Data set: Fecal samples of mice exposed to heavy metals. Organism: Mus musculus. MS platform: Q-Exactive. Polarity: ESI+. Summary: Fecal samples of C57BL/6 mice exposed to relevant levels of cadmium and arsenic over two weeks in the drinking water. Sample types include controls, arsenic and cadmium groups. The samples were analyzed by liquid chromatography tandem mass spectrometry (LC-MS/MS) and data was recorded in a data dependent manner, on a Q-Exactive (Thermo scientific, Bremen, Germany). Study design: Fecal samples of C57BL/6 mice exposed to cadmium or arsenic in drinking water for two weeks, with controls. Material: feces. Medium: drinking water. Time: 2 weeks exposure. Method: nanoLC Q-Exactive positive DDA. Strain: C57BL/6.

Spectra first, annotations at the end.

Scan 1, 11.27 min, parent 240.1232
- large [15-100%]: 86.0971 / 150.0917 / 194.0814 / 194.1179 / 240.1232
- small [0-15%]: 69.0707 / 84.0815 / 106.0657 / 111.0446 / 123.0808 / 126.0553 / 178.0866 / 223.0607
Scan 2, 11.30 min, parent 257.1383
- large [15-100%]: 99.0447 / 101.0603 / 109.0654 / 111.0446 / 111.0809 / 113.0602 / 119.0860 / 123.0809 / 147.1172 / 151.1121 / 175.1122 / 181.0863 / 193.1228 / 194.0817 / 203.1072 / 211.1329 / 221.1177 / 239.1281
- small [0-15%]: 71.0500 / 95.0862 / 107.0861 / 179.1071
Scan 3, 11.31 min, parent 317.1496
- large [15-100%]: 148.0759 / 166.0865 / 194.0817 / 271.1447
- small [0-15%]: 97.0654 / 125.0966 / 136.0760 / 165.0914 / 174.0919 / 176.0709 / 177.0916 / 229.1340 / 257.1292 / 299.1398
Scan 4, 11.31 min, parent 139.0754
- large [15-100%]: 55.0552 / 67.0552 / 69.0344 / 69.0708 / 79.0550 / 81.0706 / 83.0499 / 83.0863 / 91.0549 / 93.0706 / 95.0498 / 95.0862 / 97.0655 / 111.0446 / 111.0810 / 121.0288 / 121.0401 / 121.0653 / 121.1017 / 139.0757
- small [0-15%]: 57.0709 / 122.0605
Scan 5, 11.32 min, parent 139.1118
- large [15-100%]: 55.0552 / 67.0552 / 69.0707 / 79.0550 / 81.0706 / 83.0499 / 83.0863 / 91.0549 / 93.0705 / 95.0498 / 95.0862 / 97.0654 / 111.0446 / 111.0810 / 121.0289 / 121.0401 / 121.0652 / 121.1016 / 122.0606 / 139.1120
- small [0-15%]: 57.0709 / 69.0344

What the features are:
1 (240.1232): Likely formula C12H17NO4 ([M+H]+, ion C12H18NO4+).
Fragment ions: 84.0815 C5H10N+ | 86.0971 C5H12N+ | 126.0553 C6H8NO2+ | 150.0917 C9H12NO+ loss of C3H6O3 | 178.0866 C10H12NO2+ loss of C2H6O2 | 194.0814 C10H12NO3+ loss of C2H6O | 194.1179 C11H16NO2+ loss of CH2O2 | 240.1232 C12H18NO4+ (precursor)
2 (257.1383): Likely formula C13H20O5 ([M+H]+, ion C13H21O5+).
Fragment ions: 71.0500 C4H7O+ | 95.0862 C7H11+ | 99.0447 C5H7O2+ | 101.0603 C5H9O2+ | 107.0861 C8H11+ | 109.0654 C7H9O+ | 111.0446 C6H7O2+ | 111.0809 C7H11O+ | 113.0602 C6H9O2+ | 119.0860 C9H11+ | 123.0809 C8H11O+ | 147.1172 C11H15+ | 151.1121 C10H15O+ | 175.1122 C12H15O+ loss of CH6O4 | 179.1071 C11H15O2+ loss of C2H6O3 | 181.0863 C10H13O3+ loss of C3H8O2 | 193.1228 C12H17O2+ loss of CH2O2 + H2O | 203.1072 C13H15O2+ loss of 3 H2O | 211.1329 C12H19O3+ loss of CH2O2 | 221.1177 C13H17O3+ loss of 2 H2O | 239.1281 C13H19O4+ loss of H2O
Chance of each structure for C13H20O5 [M+H]+: CC1CC(C)(C2OC(=O)C(C)C(O)C2C)OC1=O, p=10% | other, p=90%
3 (317.1496): The ion is C17H21N2O4+.
Fragment ions: 136.0760 C8H10NO+ | 148.0759 C9H10NO+ | 165.0914 C10H13O2+ | 166.0865 C9H12NO2+ | 194.0817 C10H12NO3+ | 229.1340 C14H17N2O+ loss of C3H4O3 | 257.1292 C15H17N2O2+ loss of C2H4O2 | 271.1447 C16H19N2O2+ loss of CH2O2 | 299.1398 C17H19N2O3+ loss of H2O
4 (139.0754): The ion is C8H11O2+.
Fragment ions: 55.0552 C4H7+ loss of C4H4O2 | 57.0709 C4H9+ loss of C4H2O2 | 67.0552 C5H7+ loss of C3H4O2 | 69.0344 C4H5O+ loss of C4H6O | 69.0708 C5H9+ loss of C3H2O2 | 79.0550 C6H7+ loss of C2H4O2 | 81.0706 C6H9+ loss of C2H2O2 | 83.0499 C5H7O+ loss of C3H4O | 83.0863 C6H11+ loss of C2O2 | 91.0549 C7H7+ loss of CH4O2 | 93.0706 C7H9+ loss of CH2O2 | 95.0498 C6H7O+ loss of C2H4O | 95.0862 C7H11+ loss of CO2 | 97.0655 C6H9O+ loss of C2H2O | 111.0446 C6H7O2+ loss of C2H4 | 111.0810 C7H11O+ loss of CO | 121.0653 C8H9O+ loss of H2O | 139.0757 C8H11O2+ (precursor)
5 (139.1118): The ion is C9H15O+.
Fragment ions: 55.0552 C4H7+ loss of C5H8O | 57.0709 C4H9+ loss of C5H6O | 67.0552 C5H7+ loss of C4H8O | 69.0344 C4H5O+ loss of C5H10 | 69.0707 C5H9+ loss of C4H6O | 79.0550 C6H7+ loss of C3H8O | 81.0706 C6H9+ loss of C3H6O | 83.0499 C5H7O+ loss of C4H8 | 83.0863 C6H11+ loss of C3H4O | 91.0549 C7H7+ loss of C2H8O | 93.0705 C7H9+ loss of C2H6O | 95.0498 C6H7O+ loss of C3H8 | 95.0862 C7H11+ loss of C2H4O | 97.0654 C6H9O+ loss of C3H6 | 111.0810 C7H11O+ loss of C2H4 | 121.1016 C9H13+ loss of H2O | 139.1120 C9H15O+ (precursor)
